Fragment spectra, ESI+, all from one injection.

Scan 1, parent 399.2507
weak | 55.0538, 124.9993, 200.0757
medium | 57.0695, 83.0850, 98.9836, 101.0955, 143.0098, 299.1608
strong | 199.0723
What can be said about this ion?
Main product ions: 299.1608 C12H28O6P+, 199.0723 C6H16O5P+, 143.0098 C2H8O5P+, 101.0955 C6H13O+, 83.0850 C6H11+, 57.0695 C4H9+. Tri(butoxyethyl)phosphate, C18H39O7P, [M+H]+, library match (level 2). SMILES CCCCOCCOP(=O)(OCCOCCCC)OCCOCCCC. Class: Organic phosphoric acids and derivatives. It comes off at 9.6 min.

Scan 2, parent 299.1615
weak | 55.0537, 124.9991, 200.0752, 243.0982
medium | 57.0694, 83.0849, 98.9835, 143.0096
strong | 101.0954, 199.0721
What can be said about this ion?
Fragment formulas: 199.0721 C6H16O5P+, 101.0954 C6H13O+. [M+H]+, C12H27O6P, CCCCOCCOP(=O)(O)OCCOCCCC, Bis(2-butoxyethyl) hydrogen phosphate [level 2] Regioisomers cannot be ruled out by MS2. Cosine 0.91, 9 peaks. It comes off at 9.6 min.

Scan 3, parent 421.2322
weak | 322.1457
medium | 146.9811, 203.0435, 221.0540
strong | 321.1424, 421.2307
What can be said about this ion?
Main product ions: 321.1424 C12H27NaO6P+, 146.9811 C2H5NaO4P+. Likely formula C18H39O7P ([M+Na]+, ion C18H39NaO7P+). Likely class: Organic phosphoric acids and derivatives. It comes off at 9.6 min.
Candidates for C18H39O7P [M+Na]+, with the chance of each: Tri(butoxyethyl)phosphate, CCCCOCCOP(=O)(OCCOCCCC)OCCOCCCC 17%; not listed 83%

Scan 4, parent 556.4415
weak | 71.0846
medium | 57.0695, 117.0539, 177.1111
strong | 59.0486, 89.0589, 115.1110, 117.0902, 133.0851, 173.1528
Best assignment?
Fragment formulas: 173.1528 C10H21O2+, 115.1110 C7H15O+, 89.0589 C4H9O2+, 59.0486 C3H7O+. Likely formula C28H58O9 ([M+NH4]+, ion C28H62NO9+). It comes off at 9.8 min.
Candidates for C28H58O9 [M+NH4]+, with the chance of each: CCCCOCC(C)OCC(C)OCC(C)OCC(C)OCC(C)OCC(C)OCC(C)OCC(C)O 49%; CCCCOC(C)COC(C)COC(C)COC(C)COC(C)COC(C)COC(C)COC(C)CO 8%; not listed 43%

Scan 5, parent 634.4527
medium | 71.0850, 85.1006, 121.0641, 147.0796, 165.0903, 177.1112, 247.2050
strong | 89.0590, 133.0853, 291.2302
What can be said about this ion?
Assigned ions: 291.2302 C19H31O2+, 247.2050 C17H27O+, 177.1112 C8H17O4+, 121.0641 C8H9O+, 89.0590 C4H9O2+, 85.1006 C6H13+. [M+NH4]+ of C33H60O10. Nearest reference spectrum Nonoxynol-9, CCCCCCCCCc1ccc(OCCOCCOCCOCCOCCOCCOCCOCCOCCO)cc1; the fit is partial, so an isomer is as likely. It comes off at 9.9 min.

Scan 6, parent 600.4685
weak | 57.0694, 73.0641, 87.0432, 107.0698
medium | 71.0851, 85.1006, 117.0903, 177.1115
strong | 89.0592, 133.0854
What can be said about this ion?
Fragments: 177.1115 C8H17O4+, 89.0592 C4H9O2+, 85.1006 C6H13+, 71.0851 C5H11+. Neutral formula C30H62O10 ([M+NH4]+); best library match Polidocanol, SMILES CCCCCCCCCCCCOCCOCCOCCOCCOCCOCCOCCOCCOCCO. The spectrum does not place double bonds or branches. It comes off at 10.1 min.

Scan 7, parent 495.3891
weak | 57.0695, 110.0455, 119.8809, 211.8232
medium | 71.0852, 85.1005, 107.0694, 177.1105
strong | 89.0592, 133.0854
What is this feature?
Peaks explained: 177.1105 C8H17O4+, 107.0694 C4H11O3+, 89.0592 C4H9O2+, 85.1005 C6H13+, 71.0852 C5H11+, 57.0695 C4H9+. Likely formula C26H54O8 ([M+H]+, ion C26H55O8+). Likely class: Organooxygen compounds. It comes off at 10.1 min.
Candidates for C26H54O8 [M+H]+, with the chance of each: Dodecylheptaglycol, CCCCCCCCCCCCOCCOCCOCCOCCOCCOCCOCCO 50%; not listed 50%

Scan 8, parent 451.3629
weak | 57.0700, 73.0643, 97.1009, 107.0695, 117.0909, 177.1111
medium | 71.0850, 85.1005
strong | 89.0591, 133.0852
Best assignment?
Fragments: 85.1005 C6H13+, 71.0850 C5H11+. Ion formula C24H51O7+; adduct and structure open. Likely class: Organooxygen compounds. It comes off at 10.1 min.

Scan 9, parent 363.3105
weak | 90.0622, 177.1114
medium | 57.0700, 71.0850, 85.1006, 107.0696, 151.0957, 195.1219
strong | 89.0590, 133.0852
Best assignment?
Peaks explained: 195.1219 C8H19O5+, 151.0957 C6H15O4+, 107.0696 C4H11O3+, 85.1006 C6H13+, 71.0850 C5H11+, 57.0700 C4H9+. C20H42O5, seen as [M+H]+. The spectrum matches 3,6,9,12-Tetraoxatetracosan-1-ol, CCCCCCCCCCCCOCCOCCOCCOCCO (MSI level 2). Chain isomers are possible. It comes off at 10.1 min.

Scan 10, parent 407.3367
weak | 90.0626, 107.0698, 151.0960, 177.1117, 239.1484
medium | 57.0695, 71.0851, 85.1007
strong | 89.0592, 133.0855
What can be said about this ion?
Assigned ions: 239.1484 C10H23O6+, 151.0960 C6H15O4+, 85.1007 C6H13+, 71.0851 C5H11+, 57.0695 C4H9+. Laureth-5, C22H46O6, [M+H]+, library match (level 2). SMILES CCCCCCCCCCCCOCCOCCOCCOCCOCCO Branching and double-bond position are not determined by this spectrum. It comes off at 10.2 min.

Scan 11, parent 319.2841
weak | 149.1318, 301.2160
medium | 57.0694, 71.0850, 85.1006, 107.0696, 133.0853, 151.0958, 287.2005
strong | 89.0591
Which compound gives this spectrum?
Fragment formulas: 151.0958 C6H15O4+, 107.0696 C4H11O3+, 85.1006 C6H13+, 71.0850 C5H11+, 57.0694 C4H9+. Level 3: C18H38O4 | [M+H]+ | Triethylene Glycol Monododecyl Ether or isomer | CCCCCCCCCCCCOCCOCCOCCO The spectrum does not place double bonds or branches. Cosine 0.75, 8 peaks. It comes off at 10.2 min.

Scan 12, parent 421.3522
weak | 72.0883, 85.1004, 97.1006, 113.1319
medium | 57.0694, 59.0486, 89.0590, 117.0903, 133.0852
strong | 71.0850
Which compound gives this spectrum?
Main product ions: 117.0903 C6H13O2+, 71.0850 C5H11+, 59.0486 C3H7O+, 57.0694 C4H9+. Likely formula C23H48O6 ([M+H]+, ion C23H49O6+). It comes off at 10.4 min.
Candidates for C23H48O6 [M+H]+, with the chance of each: CCCCCCCCOCC(C)OCC(C)OCC(C)OCC(C)OCC(C)O (in silico) 8%; CCCCCCCCOC(C)COC(C)COC(C)COC(C)COC(C)CO 6%; CCCCC(CC)COCC(C)OCC(C)OCC(C)OCC(C)OCC(C)O (in silico) 6%; CCCCC(CC)COC(C)COC(C)COC(C)COC(C)COC(C)CO 3%; not listed 77%

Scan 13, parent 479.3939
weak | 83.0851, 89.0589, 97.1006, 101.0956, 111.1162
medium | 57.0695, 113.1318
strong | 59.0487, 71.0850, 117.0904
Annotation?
Ion formula C26H55O7+; adduct and structure open. Likely class: Organooxygen compounds. It comes off at 10.6 min.

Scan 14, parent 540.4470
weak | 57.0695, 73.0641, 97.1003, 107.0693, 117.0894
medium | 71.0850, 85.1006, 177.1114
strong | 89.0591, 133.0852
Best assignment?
Assigned ions: 107.0693 C4H11O3+, 85.1006 C6H13+, 71.0850 C5H11+, 57.0695 C4H9+. Likely formula C28H58O8 ([M+NH4]+, ion C28H62NO8+). Likely class: Organooxygen compounds. It comes off at 10.7 min.
Candidates for C28H58O8 [M+NH4]+, with the chance of each: CCCCCCCCCCCCCCOCCOCCOCCOCCOCCOCCOCCO 53%; not listed 47%

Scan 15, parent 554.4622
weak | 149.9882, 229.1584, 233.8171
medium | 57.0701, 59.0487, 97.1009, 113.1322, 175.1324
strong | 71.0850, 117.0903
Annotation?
Fragment formulas: 175.1324 C9H19O3+, 117.0903 C6H13O2+, 113.1322 C8H17+, 71.0850 C5H11+, 59.0487 C3H7O+, 57.0701 C4H9+. Likely formula C29H60O8 ([M+NH4]+, ion C29H64NO8+). Likely class: Organooxygen compounds. It comes off at 10.8 min.
Candidates for C29H60O8 [M+NH4]+, with the chance of each: CCCCCCCCOCC(C)OCC(C)OCC(C)OCC(C)OCC(C)OCC(C)OCC(C)O (in silico) 14%; CCCCC(CC)COCC(C)OCC(C)OCC(C)OCC(C)OCC(C)OCC(C)OCC(C)O (in silico) 6%; not listed 80%

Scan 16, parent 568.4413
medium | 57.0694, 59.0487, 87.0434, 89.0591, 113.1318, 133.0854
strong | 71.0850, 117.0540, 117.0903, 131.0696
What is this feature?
Fragments: 131.0696 C6H11O3+, 117.0903 C6H13O2+, 117.0540 C5H9O3+, 71.0850 C5H11+. Likely formula C29H58O9 ([M+NH4]+, ion C29H62NO9+). It comes off at 10.9 min.

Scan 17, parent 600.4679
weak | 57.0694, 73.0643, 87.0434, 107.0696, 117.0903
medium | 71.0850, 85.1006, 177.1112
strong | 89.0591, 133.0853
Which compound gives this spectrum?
Main product ions: 177.1112 C8H17O4+, 89.0591 C4H9O2+, 85.1006 C6H13+. Polidocanol, C30H62O10, [M+NH4]+, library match (level 2). SMILES CCCCCCCCCCCCOCCOCCOCCOCCOCCOCCOCCOCCOCCO Branching and double-bond position are not determined by this spectrum. It comes off at 10.9 min.

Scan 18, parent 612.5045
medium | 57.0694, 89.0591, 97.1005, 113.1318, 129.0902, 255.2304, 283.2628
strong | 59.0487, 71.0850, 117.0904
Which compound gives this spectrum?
Peaks explained: 117.0904 C6H13O2+, 71.0850 C5H11+. Likely formula C32H66O9 ([M+NH4]+, ion C32H70NO9+). Likely class: Organooxygen compounds. It comes off at 10.9 min.
Candidates for C32H66O9 [M+NH4]+, with the chance of each: CCCCCCCCOCC(C)OCC(C)OCC(C)OCC(C)OCC(C)OCC(C)OCC(C)OCC(C)O (in silico) 11%; CCCCC(CC)COCC(C)OCC(C)OCC(C)OCC(C)OCC(C)OCC(C)OCC(C)OCC(C)O (in silico) 5%; not listed 84%

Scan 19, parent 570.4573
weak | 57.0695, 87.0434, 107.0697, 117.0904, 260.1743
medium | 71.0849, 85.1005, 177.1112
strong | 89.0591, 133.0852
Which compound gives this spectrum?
Assigned ions: 177.1112 C8H17O4+, 117.0904 C6H13O2+, 89.0591 C4H9O2+, 85.1005 C6H13+, 71.0849 C5H11+, 57.0695 C4H9+. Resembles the [M+NH4]+ spectrum of Polidocanol (CCCCCCCCCCCCOCCOCCOCCOCCOCCOCCOCCOCCOCCO, m/z 600.4681); the precursor differs by -CH2O. 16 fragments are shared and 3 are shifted. So [M+NH4]+ of C29H60O9. Treat the relationship as a lead only. It comes off at 11.4 min.

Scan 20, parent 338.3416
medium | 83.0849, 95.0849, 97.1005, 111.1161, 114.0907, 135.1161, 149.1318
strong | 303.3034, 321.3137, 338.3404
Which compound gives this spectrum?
Assigned ions: 321.3137 C22H41O+, 303.3034 C22H39+. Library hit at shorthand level: FA 22:1 amide | C22H43NO | [M+H]+. It comes off at 11.5 min.

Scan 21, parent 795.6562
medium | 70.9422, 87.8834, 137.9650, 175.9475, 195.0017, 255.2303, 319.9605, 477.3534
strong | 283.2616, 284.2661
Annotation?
No annotation. It comes off at 12.0 min.

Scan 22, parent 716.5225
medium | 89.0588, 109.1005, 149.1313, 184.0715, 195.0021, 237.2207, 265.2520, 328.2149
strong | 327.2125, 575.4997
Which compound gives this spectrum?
Main product ions: 575.4997 C37H67O4+, 184.0715 C5H15NO4P+. Ion formula C39H75NO8P+; adduct and structure open. Likely class: Glycerophospholipids. It comes off at 12.1 min.

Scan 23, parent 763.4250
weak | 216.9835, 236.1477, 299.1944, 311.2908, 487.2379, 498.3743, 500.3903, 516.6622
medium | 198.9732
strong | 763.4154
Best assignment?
Unknown. It comes off at 12.5 min.

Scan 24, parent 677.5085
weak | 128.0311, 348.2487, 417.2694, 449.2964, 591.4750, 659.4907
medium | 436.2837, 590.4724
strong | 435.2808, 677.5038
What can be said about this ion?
Fragments: 590.4724 C34H65NNaO5+, 449.2964 C23H42N2NaO5+, 435.2808 C22H40N2NaO5+, 417.2694 C22H38N2NaO4+, 348.2487 C19H35NNaO3+, 128.0311 C3H7NNaO3+. Likely formula C37H70N2O7 ([M+Na]+, ion C37H70N2NaO7+). It comes off at 12.8 min.
Candidates for C37H70N2O7 [M+Na]+, with the chance of each: CC(C)CCCCCCCCCCCC(=O)OC(CCCCCCCCCCCC(C)C)CC(=O)NCC(=O)NC(CO)C(=O)O 48%; NAGlySer 15:0/17:0, CCCCCCCCCCCCCCC(=O)OC(CCCCCCCC)CCCCCCCC(=O)NCC(=O)NC(CO)C(=O)O 7%; CCCC(C)CCCCCCCCCC(CC(=O)NCC(=O)NC(CO)C(=O)O)OC(=O)CCCCCCCCCCCC(C)C 5%; not listed 40%

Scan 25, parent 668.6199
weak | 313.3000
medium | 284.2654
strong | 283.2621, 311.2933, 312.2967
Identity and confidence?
Fragment formulas: 311.2933 C20H39O2+, 283.2621 C18H35O2+. Tentative composition C41H82NO5+. It comes off at 13.1 min.

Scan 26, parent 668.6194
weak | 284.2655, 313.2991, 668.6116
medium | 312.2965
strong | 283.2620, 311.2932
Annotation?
Assigned ions: 311.2932 C20H39O2+, 283.2620 C18H35O2+. Tentative composition C41H82NO5+. It comes off at 13.7 min.

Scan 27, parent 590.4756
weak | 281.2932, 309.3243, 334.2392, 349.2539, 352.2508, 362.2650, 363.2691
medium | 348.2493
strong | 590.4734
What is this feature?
Main product ions: 362.2650 C20H37NNaO3+, 348.2493 C19H35NNaO3+. Likely formula C34H65NO5 ([M+Na]+, ion C34H65NNaO5+). Likely class: Carboxylic acids and derivatives. It comes off at 13.8 min.
Candidates for C34H65NO5 [M+Na]+, with the chance of each: CC(C)CCCCCCCCCCCC(=O)OC(CCCCCCCCCCCC(C)C)CC(=O)NCC(=O)O 30%; NAGly 15:0/17:0, CCCCCCCCCCCCCCC(=O)OC(CCCCCCCC)CCCCCCCC(=O)NCC(=O)O 19%; CCCCCCCCCCCCCCC(CC(=O)NCC(=O)O)OC(=O)CCCCCCCCCCCC(C)C 6%; not listed 45%

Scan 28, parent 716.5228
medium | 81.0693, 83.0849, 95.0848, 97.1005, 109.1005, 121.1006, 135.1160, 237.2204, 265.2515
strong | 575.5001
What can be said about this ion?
Fragment formulas: 575.5001 C37H67O4+, 265.2515 C18H33O+, 237.2204 C16H29O+, 95.0848 C7H11+. Level 3: PE 34:2 | C39H74NO8P | [M+H]+. It comes off at 14.0 min.

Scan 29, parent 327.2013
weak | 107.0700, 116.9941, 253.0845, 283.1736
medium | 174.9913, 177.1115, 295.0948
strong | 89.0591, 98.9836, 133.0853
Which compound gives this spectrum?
[M+H]+ of C14H30O8: heptaethylene glycol, OCCOCCOCCOCCOCCOCCOCCO. Likely class: Organooxygen compounds. It comes off at 14.5 min.
Candidates for C14H30O8 [M+H]+, with the chance of each: heptaethylene glycol, OCCOCCOCCOCCOCCOCCOCCO 93%; not listed 7%

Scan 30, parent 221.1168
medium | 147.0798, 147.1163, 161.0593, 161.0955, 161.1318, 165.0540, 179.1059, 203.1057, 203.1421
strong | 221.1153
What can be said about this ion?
Assigned ions: 165.0540 C9H9O3+, 161.0955 C11H13O+, 147.1163 C11H15+. Ion formula C13H17O3+; adduct and structure open. It comes off at 15.0 min.

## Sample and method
Source given for the study: environmental samples
Mass spectrometer: LTQ Orbitrap Elite
Study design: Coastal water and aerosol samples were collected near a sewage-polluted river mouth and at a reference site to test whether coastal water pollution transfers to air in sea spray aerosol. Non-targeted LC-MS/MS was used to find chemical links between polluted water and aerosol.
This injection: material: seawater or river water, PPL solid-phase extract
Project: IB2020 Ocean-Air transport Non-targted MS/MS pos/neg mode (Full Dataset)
